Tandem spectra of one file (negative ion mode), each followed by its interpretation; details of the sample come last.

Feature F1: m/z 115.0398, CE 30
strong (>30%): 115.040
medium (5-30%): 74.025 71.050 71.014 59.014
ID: Likely formula C5H8O3 ([M-H]-, ion C5H7O3-). Eluted at 1.8 min.
Ranked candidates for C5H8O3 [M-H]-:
  0.34 5-oxopentanoate, O=CCCCC(=O)O
  0.66 other
Fragment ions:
  m/z 115.040 C5H7O3- (precursor)
  m/z 71.050 C4H7O- loss of CO2
  m/z 71.014 C3H3O2- loss of C2H4O
  m/z 59.014 C2H3O2- loss of C3H4O

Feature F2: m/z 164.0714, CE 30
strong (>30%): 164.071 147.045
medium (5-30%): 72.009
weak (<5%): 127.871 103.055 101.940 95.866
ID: C9H11NO2, seen as [M-H]-; assigned to Phenylalanine, NC(Cc1ccccc1)C(=O)O. Class: Carboxylic acids and derivatives. Eluted at 1.9 min.
Ranked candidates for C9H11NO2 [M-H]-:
  0.97 Phenylalanine, NC(Cc1ccccc1)C(=O)O
  0.03 other
Fragment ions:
  m/z 164.071 C9H10NO2- (precursor)
  m/z 147.045 C9H7O2- loss of NH3
  m/z 72.009 C2H2NO2- loss of C7H8

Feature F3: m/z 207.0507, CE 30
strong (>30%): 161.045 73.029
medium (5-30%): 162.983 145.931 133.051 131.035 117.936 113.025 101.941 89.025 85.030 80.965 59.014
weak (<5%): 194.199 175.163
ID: Ion formula C7H11O7-; adduct and structure open. Eluted at 1.8 min.
Fragment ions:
  m/z 161.045 C6H9O5- loss of CH2O2
  m/z 133.051 C5H9O4- loss of C2H2O3
  m/z 131.035 C5H7O4- loss of C2H4O3
  m/z 113.025 C5H5O3- loss of C2H6O4
  m/z 89.025 C3H5O3- loss of C4H6O4
  m/z 85.030 C4H5O2- loss of C3H6O5
  m/z 73.029 C3H5O2- loss of C4H6O5
  m/z 59.014 C2H3O2- loss of C5H8O5

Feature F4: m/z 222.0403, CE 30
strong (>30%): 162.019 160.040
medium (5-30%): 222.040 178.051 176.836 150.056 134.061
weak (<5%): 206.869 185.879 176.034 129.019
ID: Ion formula C10H8NO5-; adduct and structure open. Class: Indoles and derivatives. Eluted at 1.7 min.
Fragment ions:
  m/z 222.040 C10H8NO5- (precursor)
  m/z 178.051 C9H8NO3- loss of CO2
  m/z 160.040 C9H6NO2- loss of CH2O3
  m/z 150.056 C8H8NO2- loss of C2O3
  m/z 134.061 C8H8NO- loss of C2O4

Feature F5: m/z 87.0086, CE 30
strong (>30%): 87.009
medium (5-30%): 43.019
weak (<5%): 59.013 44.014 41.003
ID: Ion formula C3H3O3-; adduct and structure open. Eluted at 1.9 min.
Fragment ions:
  m/z 87.009 C3H3O3- (precursor)
  m/z 59.013 C2H3O2- loss of CO
  m/z 43.019 C2H3O- loss of CO2
  m/z 41.003 C2HO- loss of CH2O2

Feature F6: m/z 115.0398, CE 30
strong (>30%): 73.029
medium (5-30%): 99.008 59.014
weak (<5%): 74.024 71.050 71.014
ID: Likely formula C5H8O3 ([M-H]-, ion C5H7O3-). Eluted at 1.9 min.
Ranked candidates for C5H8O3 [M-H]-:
  0.07 3-hydroxypentane-2,4-dione, CC(=O)C(O)C(C)=O
  0.04 2-hydroxyprop-2-enyl acetate, C=C(O)COC(C)=O
  0.89 other
Fragment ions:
  m/z 99.008 C4H3O3- loss of CH4
  m/z 73.029 C3H5O2- loss of C2H2O
  m/z 71.050 C4H7O- loss of CO2
  m/z 71.014 C3H3O2- loss of C2H4O
  m/z 59.014 C2H3O2- loss of C3H4O

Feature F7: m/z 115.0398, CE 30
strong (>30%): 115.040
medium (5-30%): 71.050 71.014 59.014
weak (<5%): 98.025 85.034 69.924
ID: Likely formula C5H8O3 ([M-H]-, ion C5H7O3-). Eluted at 1.9 min.
Ranked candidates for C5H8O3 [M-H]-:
  0.21 5-oxopentanoate, O=CCCCC(=O)O
  0.79 other
Fragment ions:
  m/z 115.040 C5H7O3- (precursor)
  m/z 71.050 C4H7O- loss of CO2
  m/z 71.014 C3H3O2- loss of C2H4O
  m/z 59.014 C2H3O2- loss of C3H4O

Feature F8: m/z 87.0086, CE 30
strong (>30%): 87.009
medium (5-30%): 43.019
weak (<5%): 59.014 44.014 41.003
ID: Ion formula C3H3O3-; adduct and structure open. Eluted at 1.7 min.
Fragment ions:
  m/z 87.009 C3H3O3- (precursor)
  m/z 59.014 C2H3O2- loss of CO
  m/z 43.019 C2H3O- loss of CO2
  m/z 41.003 C2HO- loss of CH2O2

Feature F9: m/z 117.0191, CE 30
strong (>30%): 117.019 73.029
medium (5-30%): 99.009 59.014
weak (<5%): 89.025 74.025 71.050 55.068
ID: Ion formula C4H5O4-; adduct and structure open. Eluted at 1.8 min.
Fragment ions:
  m/z 117.019 C4H5O4- (precursor)
  m/z 99.009 C4H3O3- loss of H2O
  m/z 73.029 C3H5O2- loss of CO2
  m/z 59.014 C2H3O2- loss of C2H2O2

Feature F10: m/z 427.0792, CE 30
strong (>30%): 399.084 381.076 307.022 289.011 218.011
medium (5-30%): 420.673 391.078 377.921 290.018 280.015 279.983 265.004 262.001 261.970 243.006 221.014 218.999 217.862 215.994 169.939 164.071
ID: Unassigned. Eluted at 1.8 min.

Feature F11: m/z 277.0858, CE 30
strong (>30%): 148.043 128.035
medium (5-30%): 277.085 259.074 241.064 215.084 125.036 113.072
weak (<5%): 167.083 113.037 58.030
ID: gamma-Glutamylmethionine, C10H18N2O5S, [M-H]-, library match (level 2). SMILES C(CC(N)C(=O)O)C(O)=NC(CCSC)C(=O)O. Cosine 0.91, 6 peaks. Eluted at 1.7 min.
Fragment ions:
  m/z 277.085 C10H17N2O5S- (precursor)
  m/z 259.074 C10H15N2O4S- loss of H2O
  m/z 241.064 C10H13N2O3S- loss of 2 H2O
  m/z 167.083 C8H11N2O2- loss of C2H6O3S
  m/z 148.043 C5H10NO2S- loss of C5H7NO3
  m/z 128.035 C5H6NO3- loss of C5H11NO2S

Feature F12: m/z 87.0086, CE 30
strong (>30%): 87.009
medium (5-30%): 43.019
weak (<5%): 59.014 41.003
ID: Ion formula C3H3O3-; adduct and structure open. Eluted at 1.8 min.
Fragment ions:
  m/z 87.009 C3H3O3- (precursor)
  m/z 59.014 C2H3O2- loss of CO
  m/z 43.019 C2H3O- loss of CO2
  m/z 41.003 C2HO- loss of CH2O2

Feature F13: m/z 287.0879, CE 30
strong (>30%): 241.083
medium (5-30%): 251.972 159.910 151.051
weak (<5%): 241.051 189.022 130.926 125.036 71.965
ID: Ion formula C11H15N2O7-; adduct and structure open. Eluted at 1.8 min.
Fragment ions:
  m/z 241.083 C10H13N2O5- loss of CH2O2
  m/z 151.051 C7H7N2O2- loss of C4H8O5

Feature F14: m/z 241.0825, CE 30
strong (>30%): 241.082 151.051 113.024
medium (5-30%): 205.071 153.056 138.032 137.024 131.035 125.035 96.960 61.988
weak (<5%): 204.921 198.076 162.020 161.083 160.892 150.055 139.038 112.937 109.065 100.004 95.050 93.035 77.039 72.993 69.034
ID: Ion formula C10H13N2O5-; adduct and structure open. Class: Pyrimidine nucleosides. Eluted at 1.8 min.
Fragment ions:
  m/z 241.082 C10H13N2O5- (precursor)
  m/z 198.076 C9H12NO4- loss of HNCO
  m/z 153.056 C8H9O3- loss of C2H4N2O2
  m/z 151.051 C7H7N2O2- loss of C3H6O3
  m/z 150.055 C8H8NO2- loss of C2H5NO3
  m/z 138.032 C7H6O3-•
  m/z 137.024 C7H5O3- loss of C3H8N2O2
  m/z 131.035 C5H7O4- loss of C5H6N2O
  m/z 125.035 C5H5N2O2- loss of C5H8O3
  m/z 113.024 C5H5O3- loss of C5H8N2O2
  m/z 109.065 C7H9O- loss of C3H4N2O4
  m/z 100.004 C3H2NO3- loss of C7H11NO2
  m/z 95.050 C6H7O- loss of C4H6N2O4
  m/z 93.035 C6H5O- loss of C4H8N2O4
  m/z 77.039 C6H5- loss of C4H8N2O5
  m/z 72.993 C2HO3- loss of C8H12N2O2
  m/z 69.034 C4H5O- loss of C6H8N2O4

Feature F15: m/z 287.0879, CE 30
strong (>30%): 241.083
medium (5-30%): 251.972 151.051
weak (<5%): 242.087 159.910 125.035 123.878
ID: Ion formula C11H15N2O7-; adduct and structure open. Class: Pyrimidine nucleosides. Eluted at 1.8 min.
Fragment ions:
  m/z 241.083 C10H13N2O5- loss of CH2O2
  m/z 151.051 C7H7N2O2- loss of C4H8O5

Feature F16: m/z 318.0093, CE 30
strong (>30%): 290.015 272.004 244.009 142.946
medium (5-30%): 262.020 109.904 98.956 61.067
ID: Formula only (level 4): ion C10H8NO11-; adduct uncertain. Eluted at 1.9 min.
Fragment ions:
  m/z 290.015 C9H8NO10- loss of CO
  m/z 272.004 C9H6NO9- loss of CH2O2
  m/z 262.020 C8H8NO9- loss of C2O2
  m/z 244.009 C8H6NO8- loss of C2H2O3

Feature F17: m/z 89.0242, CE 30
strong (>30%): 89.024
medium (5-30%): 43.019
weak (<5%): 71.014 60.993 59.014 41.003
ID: Ion formula C3H5O3-; adduct and structure open. May be an in-source fragment. Eluted at 1.7 min.
Fragment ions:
  m/z 89.024 C3H5O3- (precursor)
  m/z 71.014 C3H3O2- loss of H2O
  m/z 60.993 CHO3- loss of C2H4
  m/z 59.014 C2H3O2- loss of CH2O
  m/z 43.019 C2H3O- loss of CH2O2
  m/z 41.003 C2HO- loss of CH4O2

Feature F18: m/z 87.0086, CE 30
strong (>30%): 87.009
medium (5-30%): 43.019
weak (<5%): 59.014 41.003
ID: Ion formula C3H3O3-; adduct and structure open. Eluted at 1.9 min.
Fragment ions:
  m/z 87.009 C3H3O3- (precursor)
  m/z 59.014 C2H3O2- loss of CO
  m/z 43.019 C2H3O- loss of CO2
  m/z 41.003 C2HO- loss of CH2O2

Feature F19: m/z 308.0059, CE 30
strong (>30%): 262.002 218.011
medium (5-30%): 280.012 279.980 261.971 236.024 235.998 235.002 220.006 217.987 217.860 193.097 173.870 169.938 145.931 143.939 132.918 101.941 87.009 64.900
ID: Unknown. Eluted at 1.9 min.

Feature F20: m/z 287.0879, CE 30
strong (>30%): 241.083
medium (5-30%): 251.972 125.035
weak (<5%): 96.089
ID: Ion formula C11H15N2O7-; adduct and structure open. Class: Pyrimidine nucleosides. Eluted at 1.9 min.
Fragment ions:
  m/z 241.083 C10H13N2O5- loss of CH2O2
  m/z 125.035 C5H5N2O2- loss of C6H10O5

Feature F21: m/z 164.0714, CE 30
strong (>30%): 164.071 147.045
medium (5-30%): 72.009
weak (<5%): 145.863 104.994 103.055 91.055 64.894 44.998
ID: Ion formula C9H10NO2-; adduct and structure open. Eluted at 1.7 min.
Fragment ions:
  m/z 164.071 C9H10NO2- (precursor)
  m/z 147.045 C9H7O2- loss of NH3
  m/z 91.055 C7H7- loss of C2H3NO2
  m/z 72.009 C2H2NO2- loss of C7H8

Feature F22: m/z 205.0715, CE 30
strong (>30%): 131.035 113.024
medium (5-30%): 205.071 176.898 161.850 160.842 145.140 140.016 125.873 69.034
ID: Ion formula C8H13O6-; adduct and structure open. Eluted at 1.9 min.
Fragment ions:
  m/z 205.071 C8H13O6- (precursor)
  m/z 131.035 C5H7O4- loss of C3H6O2
  m/z 113.024 C5H5O3- loss of C3H8O3
  m/z 69.034 C4H5O- loss of C4H8O5

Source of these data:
Organism or sample type: Mus musculus
Mass spectrometer: Thermo Orbitrap Exploris 120
Study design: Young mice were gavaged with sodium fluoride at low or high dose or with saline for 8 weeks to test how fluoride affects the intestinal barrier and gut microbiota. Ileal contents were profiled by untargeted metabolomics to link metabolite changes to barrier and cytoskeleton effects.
Sample: strain: C57BL/6J; dose: 24 mg/kg; time: 8 weeks; treatment: sodium fluoride (gavage); extract: 80% methanol-water; material: ileal contents
Study: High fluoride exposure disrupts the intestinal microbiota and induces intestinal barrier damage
